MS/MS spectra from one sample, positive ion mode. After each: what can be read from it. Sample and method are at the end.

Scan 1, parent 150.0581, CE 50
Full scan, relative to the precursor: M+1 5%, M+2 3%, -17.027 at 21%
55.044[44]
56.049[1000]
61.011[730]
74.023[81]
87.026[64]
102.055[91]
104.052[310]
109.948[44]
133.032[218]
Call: [M+H]+ of Methionine (C5H11NO2S); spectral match. CSCCC(N)C(=O)O. Compound class: Organic acids and derivatives / Carboxylic acids and derivatives. RT 8.6 min.
Peaks:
56.049 C3H6N+ (C2H6O2S lost)
61.011 C2H5S+ (C3H7NO2 lost)
74.023 C2H4NO2+ (C3H8S lost)
87.026 C4H7S+ (CH5NO2 lost)
102.055 C4H8NO2+ (CH4S lost)
104.052 C4H10NS+ (CH2O2 lost)
133.032 C5H9O2S+ (NH3 lost)

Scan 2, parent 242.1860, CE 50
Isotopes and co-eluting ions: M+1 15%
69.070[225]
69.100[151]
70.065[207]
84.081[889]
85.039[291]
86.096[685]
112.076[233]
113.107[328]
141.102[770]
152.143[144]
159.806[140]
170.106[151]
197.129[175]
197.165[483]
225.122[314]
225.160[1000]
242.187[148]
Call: C12H24N3O2+; most likely C12H23N3O2 as [M+H]+. No structure assigned. RT 8.6 min.
Peaks:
69.070 C5H9+
70.065 C4H8N+
84.081 C5H10N+
85.039 C3H5N2O+
86.096 C5H12N+
112.076 C6H10NO+
113.107 C6H13N2+
141.102 C7H13N2O+
152.143 C10H18N+ (C2H6N2O2 lost)
197.129 C10H17N2O2+ (C2H7N lost)
197.165 C11H21N2O+ (CH3NO lost)
225.160 C12H21N2O2+ (NH3 lost)
242.187 C12H24N3O2+ precursor
Candidates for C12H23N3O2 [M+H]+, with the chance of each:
3-(4-aminobutyl)-6-(2-methylpropyl)piperazine-2,5-dione, CC(C)CC1NC(=O)C(CCCCN)NC1=O: 34%
3-(4-aminobutyl)-6-[(2S)-butan-2-yl]piperazine-2,5-dione, CCC(C)C1NC(=O)C(CCCCN)NC1=O (in silico): 12%
something else: 54%

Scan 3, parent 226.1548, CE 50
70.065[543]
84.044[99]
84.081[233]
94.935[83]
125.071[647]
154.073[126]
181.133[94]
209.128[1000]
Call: C11H20N3O2+; most likely C11H19N3O2 as [M+H]+. No structure assigned. Class: Carboxylic acids and derivatives. RT 8.6 min.
Peaks:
70.065 C4H8N+
84.044 C4H6NO+
84.081 C5H10N+
125.071 C6H9N2O+
154.073 C7H10N2O2+•
181.133 C10H17N2O+ (CH3NO lost)
209.128 C11H17N2O2+ (NH3 lost)
Candidates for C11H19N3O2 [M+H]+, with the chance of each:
NCCCCC1NC(=O)C2CCCN2C1=O: 30%
something else: 70%

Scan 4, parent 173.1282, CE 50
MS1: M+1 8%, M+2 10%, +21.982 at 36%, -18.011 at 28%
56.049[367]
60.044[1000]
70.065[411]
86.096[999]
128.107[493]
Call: Composition C8H17N2O2+; not identified further. RT 8.6 min.
Peaks:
56.049 C3H6N+
60.044 C2H6NO+
70.065 C4H8N+
86.096 C5H12N+ (C3H5NO2 lost)
128.107 C7H14NO+ (CH3NO lost)

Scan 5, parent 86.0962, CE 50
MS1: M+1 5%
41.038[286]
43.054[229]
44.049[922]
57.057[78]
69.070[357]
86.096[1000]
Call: Composition C5H12N+; not identified further. RT 8.6 min.
Peaks:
41.038 C3H5+ (C2H7N lost)
43.054 C3H7+ (C2H5N lost)
44.049 C2H6N+ (C3H6 lost)
69.070 C5H9+ (NH3 lost)
86.096 C5H12N+ precursor

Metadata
Organism or sample type: Escherichia coli
Acquired on: Thermo Orbitrap Exploris 240
Material: culture supernatant
Time: 4 h
Strain: clinical isolate
Dose: 4x MIC
Data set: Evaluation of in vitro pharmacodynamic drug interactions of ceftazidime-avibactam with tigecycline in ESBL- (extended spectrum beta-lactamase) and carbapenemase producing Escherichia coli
